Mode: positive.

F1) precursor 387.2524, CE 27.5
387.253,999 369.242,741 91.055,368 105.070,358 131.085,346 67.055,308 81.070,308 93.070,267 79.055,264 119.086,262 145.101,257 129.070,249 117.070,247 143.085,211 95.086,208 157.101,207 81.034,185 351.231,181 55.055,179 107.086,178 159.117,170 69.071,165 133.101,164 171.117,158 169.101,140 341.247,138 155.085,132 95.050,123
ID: Ion formula C24H35O4+; adduct and structure open. Estimated probability 1.00.
Fragment ions: m/z 55.055 C4H7+; m/z 67.055 C5H7+; m/z 69.071 C5H9+; m/z 79.055 C6H7+; m/z 81.034 C5H5O+; m/z 81.070 C6H9+; m/z 91.055 C7H7+; m/z 93.070 C7H9+; m/z 95.050 C6H7O+; m/z 95.086 C7H11+; m/z 105.070 C8H9+; m/z 107.086 C8H11+; m/z 117.070 C9H9+; m/z 119.086 C9H11+; m/z 129.070 C10H9+; m/z 131.085 C10H11+; m/z 133.101 C10H13+; m/z 143.085 C11H11+; m/z 145.101 C11H13+; m/z 155.085 C12H11+; m/z 157.101 C12H13+; m/z 159.117 C12H15+; m/z 169.101 C13H13+; m/z 171.117 C13H15+; m/z 351.231 C24H31O2+ (2 H2O lost); m/z 369.242 C24H33O3+ (H2O lost); m/z 387.253 C24H35O4+ precursor

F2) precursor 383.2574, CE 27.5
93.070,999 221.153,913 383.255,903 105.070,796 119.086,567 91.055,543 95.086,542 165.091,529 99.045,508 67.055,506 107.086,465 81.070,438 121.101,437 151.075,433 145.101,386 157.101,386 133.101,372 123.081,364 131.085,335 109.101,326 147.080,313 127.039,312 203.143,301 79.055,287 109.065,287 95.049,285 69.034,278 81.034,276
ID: Unassigned.

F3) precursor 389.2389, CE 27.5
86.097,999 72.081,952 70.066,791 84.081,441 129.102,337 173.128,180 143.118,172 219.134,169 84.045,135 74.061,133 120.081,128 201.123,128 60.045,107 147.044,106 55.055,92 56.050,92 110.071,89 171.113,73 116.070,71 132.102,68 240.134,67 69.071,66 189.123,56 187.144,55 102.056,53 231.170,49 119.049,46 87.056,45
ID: Ion C17H33N4O6+, likely [M+H]+ of C17H32N4O6; structure open. Likely class: Polypeptides. Estimated probability 0.94.
Fragment ions: m/z 55.055 C4H7+; m/z 56.050 C3H6N+; m/z 60.045 C2H6NO+; m/z 69.071 C5H9+; m/z 70.066 C4H8N+; m/z 72.081 C4H10N+; m/z 74.061 C3H8NO+; m/z 84.045 C4H6NO+; m/z 84.081 C5H10N+; m/z 86.097 C5H12N+; m/z 87.056 C3H7N2O+; m/z 102.056 C4H8NO2+; m/z 110.071 C5H8N3+; m/z 116.070 C5H10NO2+; m/z 119.049 C8H7O+; m/z 120.081 C8H10N+; m/z 129.102 C6H13N2O+; m/z 132.102 C6H14NO2+; m/z 143.118 C7H15N2O+; m/z 147.044 C9H7O2+; m/z 171.113 C8H15N2O2+; m/z 173.128 C8H17N2O2+; m/z 187.144 C9H19N2O2+; m/z 189.123 C8H17N2O3+; m/z 201.123 C9H17N2O3+; m/z 219.134 C9H19N2O4+; m/z 231.170 C11H23N2O3+; m/z 240.134 C11H18N3O3+

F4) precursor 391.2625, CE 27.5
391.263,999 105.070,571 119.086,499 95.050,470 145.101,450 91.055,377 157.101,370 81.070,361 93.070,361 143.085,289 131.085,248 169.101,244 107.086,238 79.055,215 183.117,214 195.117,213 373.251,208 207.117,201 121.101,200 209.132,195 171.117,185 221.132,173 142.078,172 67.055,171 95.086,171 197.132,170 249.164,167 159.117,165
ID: Level 4: C27H35O2+.
Fragment ions: m/z 67.055 C5H7+; m/z 79.055 C6H7+; m/z 81.070 C6H9+; m/z 91.055 C7H7+; m/z 93.070 C7H9+; m/z 95.050 C6H7O+; m/z 95.086 C7H11+; m/z 105.070 C8H9+; m/z 107.086 C8H11+; m/z 119.086 C9H11+; m/z 121.101 C9H13+; m/z 131.085 C10H11+; m/z 142.078 C11H10+•; m/z 143.085 C11H11+; m/z 145.101 C11H13+; m/z 157.101 C12H13+; m/z 159.117 C12H15+; m/z 169.101 C13H13+; m/z 171.117 C13H15+; m/z 183.117 C14H15+; m/z 195.117 C15H15+; m/z 197.132 C15H17+; m/z 207.117 C16H15+; m/z 209.132 C16H17+; m/z 221.132 C17H17+; m/z 249.164 C19H21+; m/z 391.263 C27H35O2+ precursor

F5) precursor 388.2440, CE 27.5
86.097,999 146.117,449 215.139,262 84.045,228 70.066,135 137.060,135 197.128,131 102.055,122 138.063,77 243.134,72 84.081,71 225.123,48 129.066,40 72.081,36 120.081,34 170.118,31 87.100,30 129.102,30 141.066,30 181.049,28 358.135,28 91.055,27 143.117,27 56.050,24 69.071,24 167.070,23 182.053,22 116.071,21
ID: Ion C18H34N3O6+, likely [M+H]+ of C18H33N3O6; structure open. Likely class: Polypeptides. Estimated probability 0.98.
Fragment ions: m/z 70.066 C4H8N+; m/z 84.045 C4H6NO+; m/z 84.081 C5H10N+; m/z 86.097 C5H12N+; m/z 102.055 C4H8NO2+; m/z 129.066 C5H9N2O2+; m/z 137.060 C8H9O2+; m/z 146.117 C7H16NO2+; m/z 197.128 C10H17N2O2+; m/z 215.139 C10H19N2O3+; m/z 225.123 C11H17N2O3+; m/z 243.134 C11H19N2O4+

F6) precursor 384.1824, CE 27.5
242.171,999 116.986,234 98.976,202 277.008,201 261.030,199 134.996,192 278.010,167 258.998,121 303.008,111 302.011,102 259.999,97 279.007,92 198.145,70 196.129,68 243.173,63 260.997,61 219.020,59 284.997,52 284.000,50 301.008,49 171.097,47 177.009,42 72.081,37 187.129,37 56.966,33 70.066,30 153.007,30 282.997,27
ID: Unknown.

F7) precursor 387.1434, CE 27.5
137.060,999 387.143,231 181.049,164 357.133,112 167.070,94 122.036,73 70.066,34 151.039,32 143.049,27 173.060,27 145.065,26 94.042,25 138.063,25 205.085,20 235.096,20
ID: Ion formula C21H23O7+; adduct and structure open. Estimated probability 1.00.
Fragment ions: m/z 137.060 C8H9O2+; m/z 167.070 C9H11O3+; m/z 181.049 C9H9O4+; m/z 357.133 C20H21O6+ (CH2O lost); m/z 387.143 C21H23O7+ precursor

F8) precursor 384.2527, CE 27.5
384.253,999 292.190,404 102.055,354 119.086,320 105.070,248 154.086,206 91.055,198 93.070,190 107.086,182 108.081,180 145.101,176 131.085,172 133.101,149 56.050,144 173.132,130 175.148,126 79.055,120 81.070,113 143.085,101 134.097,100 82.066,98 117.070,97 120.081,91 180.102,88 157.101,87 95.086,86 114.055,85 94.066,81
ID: Ion C24H34NO3+, likely [M+H]+ of C24H33NO3; structure open. Estimated probability 0.74.
Fragment ions: m/z 56.050 C3H6N+; m/z 79.055 C6H7+; m/z 81.070 C6H9+; m/z 82.066 C5H8N+; m/z 91.055 C7H7+; m/z 93.070 C7H9+; m/z 94.066 C6H8N+; m/z 95.086 C7H11+; m/z 102.055 C4H8NO2+; m/z 105.070 C8H9+; m/z 107.086 C8H11+; m/z 108.081 C7H10N+; m/z 114.055 C5H8NO2+; m/z 117.070 C9H9+; m/z 119.086 C9H11+; m/z 120.081 C8H10N+; m/z 131.085 C10H11+; m/z 133.101 C10H13+; m/z 134.097 C9H12N+; m/z 143.085 C11H11+; m/z 145.101 C11H13+; m/z 154.086 C8H12NO2+; m/z 157.101 C12H13+; m/z 173.132 C13H17+; m/z 175.148 C13H19+; m/z 180.102 C10H14NO2+; m/z 292.190 C17H26NO3+ (C7H8 lost); m/z 384.253 C24H34NO3+ precursor

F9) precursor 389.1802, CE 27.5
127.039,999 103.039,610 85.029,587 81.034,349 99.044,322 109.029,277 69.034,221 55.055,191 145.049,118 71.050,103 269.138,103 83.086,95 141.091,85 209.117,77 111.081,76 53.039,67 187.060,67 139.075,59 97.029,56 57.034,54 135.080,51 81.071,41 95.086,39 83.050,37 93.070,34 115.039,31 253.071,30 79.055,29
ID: Ion formula C18H29O9+; adduct and structure open. Estimated probability 0.98.
Fragment ions: m/z 53.039 C4H5+; m/z 55.055 C4H7+; m/z 57.034 C3H5O+; m/z 69.034 C4H5O+; m/z 71.050 C4H7O+; m/z 81.034 C5H5O+; m/z 81.071 C6H9+; m/z 83.086 C6H11+; m/z 85.029 C4H5O2+; m/z 97.029 C5H5O2+; m/z 99.044 C5H7O2+; m/z 103.039 C4H7O3+; m/z 109.029 C6H5O2+; m/z 111.081 C7H11O+; m/z 127.039 C6H7O3+; m/z 135.080 C9H11O+; m/z 139.075 C8H11O2+; m/z 141.091 C8H13O2+; m/z 145.049 C6H9O4+; m/z 187.060 C8H11O5+; m/z 209.117 C12H17O3+; m/z 269.138 C14H21O5+

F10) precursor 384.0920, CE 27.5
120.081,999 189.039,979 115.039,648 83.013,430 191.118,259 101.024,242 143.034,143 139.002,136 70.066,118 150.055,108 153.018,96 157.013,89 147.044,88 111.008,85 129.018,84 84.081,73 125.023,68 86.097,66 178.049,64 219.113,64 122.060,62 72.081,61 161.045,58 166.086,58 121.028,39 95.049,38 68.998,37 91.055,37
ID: Tentative composition C16H18NO10+. Estimated probability 0.55.
Fragment ions: m/z 70.066 C4H8N+; m/z 72.081 C4H10N+; m/z 83.013 C4H3O2+; m/z 84.081 C5H10N+; m/z 86.097 C5H12N+; m/z 101.024 C4H5O3+; m/z 111.008 C5H3O3+; m/z 115.039 C5H7O3+; m/z 120.081 C8H10N+; m/z 122.060 C7H8NO+; m/z 125.023 C6H5O3+; m/z 129.018 C5H5O4+; m/z 143.034 C6H7O4+; m/z 147.044 C9H7O2+; m/z 150.055 C8H8NO2+; m/z 153.018 C7H5O4+; m/z 157.013 C6H5O5+; m/z 161.045 C6H9O5+; m/z 166.086 C9H12NO2+; m/z 178.049 C9H8NO3+; m/z 189.039 C7H9O6+

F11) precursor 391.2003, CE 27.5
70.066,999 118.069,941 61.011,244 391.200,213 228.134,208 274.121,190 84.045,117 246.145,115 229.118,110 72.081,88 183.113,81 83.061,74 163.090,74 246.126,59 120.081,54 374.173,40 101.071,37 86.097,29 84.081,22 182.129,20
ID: Ion C16H31N4O5S+, likely [M+H]+ of C16H30N4O5S; structure open. Likely class: Carboxylic acids and derivatives. Estimated probability 1.00.
Chance of each structure for C16H30N4O5S [M+H]+: CNC(CCSC)C(=O)NC(CCC(N)=O)C(=O)NC(C(=O)O)C(C)C (in silico): 0.12; none of these: 0.88
Fragment ions: m/z 61.011 C2H5S+; m/z 70.066 C4H8N+; m/z 72.081 C4H10N+; m/z 83.061 C4H7N2+; m/z 84.045 C4H6NO+; m/z 118.069 C5H12NS+; m/z 120.081 C8H10N+; m/z 163.090 C6H15N2OS+; m/z 183.113 C9H15N2O2+; m/z 228.134 C10H18N3O3+; m/z 229.118 C10H17N2O4+; m/z 246.145 C10H20N3O4+; m/z 274.121 C11H20N3O3S+; m/z 391.200 C16H31N4O5S+ precursor

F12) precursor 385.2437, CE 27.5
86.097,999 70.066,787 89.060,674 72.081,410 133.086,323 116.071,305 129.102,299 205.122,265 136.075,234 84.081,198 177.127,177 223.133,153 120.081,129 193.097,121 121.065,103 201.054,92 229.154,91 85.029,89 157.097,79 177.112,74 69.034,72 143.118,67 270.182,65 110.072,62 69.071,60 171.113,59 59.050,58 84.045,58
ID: Ion C18H33N4O5+, likely [M+H]+ of C18H32N4O5; structure open. Estimated probability 0.92.
Fragment ions: m/z 59.050 C3H7O+; m/z 69.034 C4H5O+; m/z 69.071 C5H9+; m/z 70.066 C4H8N+; m/z 72.081 C4H10N+; m/z 84.045 C4H6NO+; m/z 84.081 C5H10N+; m/z 85.029 C4H5O2+; m/z 86.097 C5H12N+; m/z 110.072 C5H8N3+; m/z 116.071 C5H10NO2+; m/z 120.081 C8H10N+; m/z 121.065 C8H9O+; m/z 129.102 C6H13N2O+; m/z 136.075 C8H10NO+; m/z 143.118 C7H15N2O+; m/z 157.097 C7H13N2O2+; m/z 171.113 C8H15N2O2+; m/z 177.127 C12H17O+; m/z 193.097 C10H13N2O2+; m/z 201.054 C12H9O3+; m/z 205.122 C13H17O2+; m/z 223.133 C13H19O3+; m/z 229.154 C11H21N2O3+; m/z 270.182 C13H24N3O3+

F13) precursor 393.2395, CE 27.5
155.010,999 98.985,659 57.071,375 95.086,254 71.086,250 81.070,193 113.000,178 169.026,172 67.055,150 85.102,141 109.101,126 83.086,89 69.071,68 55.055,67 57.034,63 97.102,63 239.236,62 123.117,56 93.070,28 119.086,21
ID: Ion formula C19H38O6P+; adduct and structure open. Likely class: Glycerophospholipids. Estimated probability 1.00.
Chance of each structure for C19H37O6P [M+H]+: CPA(16:0/0:0), CCCCCCCCCCCCCCCC(=O)OCC1COP(=O)(O)O1: 0.30; none of these: 0.70
Fragment ions: m/z 55.055 C4H7+; m/z 57.034 C3H5O+; m/z 57.071 C4H9+; m/z 67.055 C5H7+; m/z 69.071 C5H9+; m/z 71.086 C5H11+; m/z 81.070 C6H9+; m/z 83.086 C6H11+; m/z 85.102 C6H13+; m/z 95.086 C7H11+; m/z 97.102 C7H13+; m/z 98.985 H4O4P+; m/z 109.101 C8H13+; m/z 113.000 CH6O4P+; m/z 123.117 C9H15+; m/z 155.010 C3H8O5P+; m/z 169.026 C4H10O5P+

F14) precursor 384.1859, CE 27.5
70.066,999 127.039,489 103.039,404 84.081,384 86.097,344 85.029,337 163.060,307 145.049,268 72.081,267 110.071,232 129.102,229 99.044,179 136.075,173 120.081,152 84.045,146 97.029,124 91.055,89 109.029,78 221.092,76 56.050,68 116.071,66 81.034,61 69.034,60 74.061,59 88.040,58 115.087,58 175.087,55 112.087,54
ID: Ion formula C15H30NO10+; adduct and structure open. Likely class: Saccharolipids. Estimated probability 1.00.
Fragment ions: m/z 69.034 C4H5O+; m/z 81.034 C5H5O+; m/z 85.029 C4H5O2+; m/z 91.055 C7H7+; m/z 97.029 C5H5O2+; m/z 99.044 C5H7O2+; m/z 103.039 C4H7O3+; m/z 109.029 C6H5O2+; m/z 127.039 C6H7O3+; m/z 145.049 C6H9O4+; m/z 163.060 C6H11O5+

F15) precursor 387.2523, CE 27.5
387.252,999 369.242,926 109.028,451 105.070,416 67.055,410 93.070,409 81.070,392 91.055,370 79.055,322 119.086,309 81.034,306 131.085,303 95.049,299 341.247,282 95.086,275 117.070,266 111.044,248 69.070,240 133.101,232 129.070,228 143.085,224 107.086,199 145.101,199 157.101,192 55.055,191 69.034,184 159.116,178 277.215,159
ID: Ion formula C24H35O4+; adduct and structure open. Estimated probability 1.00.
Chance of each structure for C24H34O4 [M+H]+: Bufalin, CC12CCC(O)CC1CCC1C2CCC2(C)C(c3ccc(=O)oc3)CCC12O: 0.15; none of these: 0.85
Fragment ions: m/z 55.055 C4H7+; m/z 67.055 C5H7+; m/z 69.034 C4H5O+; m/z 69.070 C5H9+; m/z 79.055 C6H7+; m/z 81.034 C5H5O+; m/z 81.070 C6H9+; m/z 91.055 C7H7+; m/z 93.070 C7H9+; m/z 95.049 C6H7O+; m/z 95.086 C7H11+; m/z 105.070 C8H9+; m/z 107.086 C8H11+; m/z 109.028 C6H5O2+; m/z 111.044 C6H7O2+; m/z 117.070 C9H9+; m/z 119.086 C9H11+; m/z 129.070 C10H9+; m/z 131.085 C10H11+; m/z 133.101 C10H13+; m/z 143.085 C11H11+; m/z 145.101 C11H13+; m/z 157.101 C12H13+; m/z 159.116 C12H15+; m/z 369.242 C24H33O3+ (H2O lost); m/z 387.252 C24H35O4+ precursor

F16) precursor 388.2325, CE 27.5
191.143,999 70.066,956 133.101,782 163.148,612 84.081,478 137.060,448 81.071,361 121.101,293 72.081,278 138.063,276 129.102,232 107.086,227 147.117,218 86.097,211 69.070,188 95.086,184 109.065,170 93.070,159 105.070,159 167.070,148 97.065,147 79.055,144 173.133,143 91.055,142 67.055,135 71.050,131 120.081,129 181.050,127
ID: Ion formula C19H34NO7+; adduct and structure open. Estimated probability 1.00.
Fragment ions: m/z 67.055 C5H7+; m/z 69.070 C5H9+; m/z 71.050 C4H7O+; m/z 79.055 C6H7+; m/z 81.071 C6H9+; m/z 91.055 C7H7+; m/z 93.070 C7H9+; m/z 95.086 C7H11+; m/z 97.065 C6H9O+; m/z 105.070 C8H9+; m/z 107.086 C8H11+; m/z 109.065 C7H9O+; m/z 121.101 C9H13+; m/z 133.101 C10H13+; m/z 137.060 C8H9O2+; m/z 147.117 C11H15+; m/z 163.148 C12H19+; m/z 167.070 C9H11O3+; m/z 173.133 C13H17+; m/z 181.050 C9H9O4+; m/z 191.143 C13H19O+

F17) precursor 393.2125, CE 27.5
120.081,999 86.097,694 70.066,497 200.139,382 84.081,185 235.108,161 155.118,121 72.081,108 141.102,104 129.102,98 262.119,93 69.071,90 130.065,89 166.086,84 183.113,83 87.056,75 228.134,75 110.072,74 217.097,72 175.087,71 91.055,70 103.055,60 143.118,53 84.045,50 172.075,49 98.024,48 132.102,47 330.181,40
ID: Ion C19H29N4O5+, likely [M+H]+ of C19H28N4O5; structure open. Likely class: Polypeptides. Estimated probability 0.95.
Fragment ions: m/z 69.071 C5H9+; m/z 70.066 C4H8N+; m/z 72.081 C4H10N+; m/z 84.045 C4H6NO+; m/z 84.081 C5H10N+; m/z 86.097 C5H12N+; m/z 87.056 C3H7N2O+; m/z 91.055 C7H7+; m/z 98.024 C4H4NO2+; m/z 103.055 C8H7+; m/z 110.072 C5H8N3+; m/z 120.081 C8H10N+; m/z 129.102 C6H13N2O+; m/z 130.065 C9H8N+; m/z 132.102 C6H14NO2+; m/z 141.102 C7H13N2O+; m/z 143.118 C7H15N2O+; m/z 155.118 C8H15N2O+; m/z 166.086 C9H12NO2+; m/z 172.075 C11H10NO+; m/z 175.087 C10H11N2O+; m/z 183.113 C9H15N2O2+; m/z 200.139 C9H18N3O2+; m/z 217.097 C12H13N2O2+; m/z 228.134 C10H18N3O3+; m/z 235.108 C12H15N2O3+; m/z 262.119 C13H16N3O3+; m/z 330.181 C18H24N3O3+ (CH5NO2 lost)

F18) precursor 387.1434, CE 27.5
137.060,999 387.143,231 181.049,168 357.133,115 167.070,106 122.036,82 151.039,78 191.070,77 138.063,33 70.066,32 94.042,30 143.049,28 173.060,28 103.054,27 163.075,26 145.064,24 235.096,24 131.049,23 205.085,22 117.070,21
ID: Ion formula C21H23O7+; adduct and structure open. Estimated probability 1.00.
Fragment ions: m/z 137.060 C8H9O2+; m/z 151.039 C8H7O3+; m/z 167.070 C9H11O3+; m/z 181.049 C9H9O4+; m/z 191.070 C11H11O3+; m/z 357.133 C20H21O6+ (CH2O lost); m/z 387.143 C21H23O7+ precursor

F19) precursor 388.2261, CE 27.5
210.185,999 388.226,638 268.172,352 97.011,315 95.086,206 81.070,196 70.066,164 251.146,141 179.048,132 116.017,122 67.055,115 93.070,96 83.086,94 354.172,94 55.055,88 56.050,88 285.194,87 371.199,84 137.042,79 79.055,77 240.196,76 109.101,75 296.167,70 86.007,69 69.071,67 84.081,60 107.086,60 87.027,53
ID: Best formula C18H33N3O4S as [M+H]+; not identified further.
Fragment ions: m/z 55.055 C4H7+; m/z 56.050 C3H6N+; m/z 67.055 C5H7+; m/z 69.071 C5H9+; m/z 70.066 C4H8N+; m/z 79.055 C6H7+; m/z 81.070 C6H9+; m/z 83.086 C6H11+; m/z 84.081 C5H10N+; m/z 86.007 C3H4NS+; m/z 87.027 C4H7S+; m/z 93.070 C7H9+; m/z 95.086 C7H11+; m/z 97.011 C5H5S+; m/z 107.086 C8H11+; m/z 109.101 C8H13+; m/z 116.017 C4H6NOS+; m/z 137.042 C8H9S+; m/z 179.048 C5H11N2O3S+; m/z 210.185 C13H24NO+; m/z 240.196 C14H26NO2+; m/z 251.146 C15H23OS+; m/z 268.172 C15H26NOS+; m/z 296.167 C16H26NO2S+ (C2H8N2O2 lost); m/z 371.199 C18H31N2O4S+ (NH3 lost); m/z 388.226 C18H34N3O4S+ precursor

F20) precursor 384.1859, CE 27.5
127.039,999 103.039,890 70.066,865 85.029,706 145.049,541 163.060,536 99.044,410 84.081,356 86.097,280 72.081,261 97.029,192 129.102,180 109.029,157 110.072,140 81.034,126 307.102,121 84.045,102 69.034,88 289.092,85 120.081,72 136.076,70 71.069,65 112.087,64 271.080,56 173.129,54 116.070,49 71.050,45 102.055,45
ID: Ion formula C15H30NO10+; adduct and structure open. Likely class: Saccharolipids. Estimated probability 1.00.
Fragment ions: m/z 69.034 C4H5O+; m/z 71.050 C4H7O+; m/z 81.034 C5H5O+; m/z 85.029 C4H5O2+; m/z 97.029 C5H5O2+; m/z 99.044 C5H7O2+; m/z 103.039 C4H7O3+; m/z 109.029 C6H5O2+; m/z 127.039 C6H7O3+; m/z 145.049 C6H9O4+; m/z 163.060 C6H11O5+; m/z 289.092 C12H17O8+ (C3H13NO2 lost); m/z 307.102 C12H19O9+ (C3H11NO lost)

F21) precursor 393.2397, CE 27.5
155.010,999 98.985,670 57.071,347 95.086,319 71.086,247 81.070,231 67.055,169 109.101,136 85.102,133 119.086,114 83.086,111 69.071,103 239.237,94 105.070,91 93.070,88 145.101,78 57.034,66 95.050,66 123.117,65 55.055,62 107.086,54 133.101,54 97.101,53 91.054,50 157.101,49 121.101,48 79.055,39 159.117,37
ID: Ion formula C19H38O6P+; adduct and structure open. Likely class: Glycerophospholipids. Estimated probability 1.00.
Chance of each structure for C19H37O6P [M+H]+: CPA(16:0/0:0), CCCCCCCCCCCCCCCC(=O)OCC1COP(=O)(O)O1: 0.30; none of these: 0.70
Fragment ions: m/z 55.055 C4H7+; m/z 57.034 C3H5O+; m/z 57.071 C4H9+; m/z 67.055 C5H7+; m/z 69.071 C5H9+; m/z 71.086 C5H11+; m/z 81.070 C6H9+; m/z 83.086 C6H11+; m/z 85.102 C6H13+; m/z 91.054 C7H7+; m/z 93.070 C7H9+; m/z 95.050 C6H7O+; m/z 95.086 C7H11+; m/z 97.101 C7H13+; m/z 98.985 H4O4P+; m/z 105.070 C8H9+; m/z 107.086 C8H11+; m/z 109.101 C8H13+; m/z 119.086 C9H11+; m/z 121.101 C9H13+; m/z 123.117 C9H15+; m/z 133.101 C10H13+; m/z 145.101 C11H13+; m/z 155.010 C3H8O5P+; m/z 157.101 C12H13+; m/z 239.237 C16H31O+

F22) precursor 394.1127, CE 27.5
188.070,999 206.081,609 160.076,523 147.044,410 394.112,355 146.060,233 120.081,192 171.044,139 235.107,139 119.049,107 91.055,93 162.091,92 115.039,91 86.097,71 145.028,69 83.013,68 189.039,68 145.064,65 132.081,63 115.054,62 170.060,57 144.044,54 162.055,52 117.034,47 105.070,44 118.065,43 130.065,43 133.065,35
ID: Tentative composition C18H20NO9+. Estimated probability 0.55.
Fragment ions: m/z 83.013 C4H3O2+; m/z 86.097 C5H12N+; m/z 91.055 C7H7+; m/z 105.070 C8H9+; m/z 115.039 C5H7O3+; m/z 115.054 C9H7+; m/z 117.034 C8H5O+; m/z 118.065 C8H8N+; m/z 119.049 C8H7O+; m/z 120.081 C8H10N+; m/z 130.065 C9H8N+; m/z 132.081 C9H10N+; m/z 144.044 C9H6NO+; m/z 145.028 C9H5O2+; m/z 145.064 C10H9O+; m/z 146.060 C9H8NO+; m/z 147.044 C9H7O2+; m/z 160.076 C10H10NO+; m/z 162.055 C9H8NO2+; m/z 162.091 C10H12NO+; m/z 170.060 C11H8NO+; m/z 171.044 C11H7O2+; m/z 188.070 C11H10NO2+; m/z 189.039 C7H9O6+; m/z 206.081 C11H12NO3+; m/z 394.112 C18H20NO9+ precursor

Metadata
Species named by the depositors: Polygonatum cyrtonema
Instrument: Q Exactive
Data set: Reference metabolome of Polygonatum cyrtonema, several tissues, redundant spectra removed
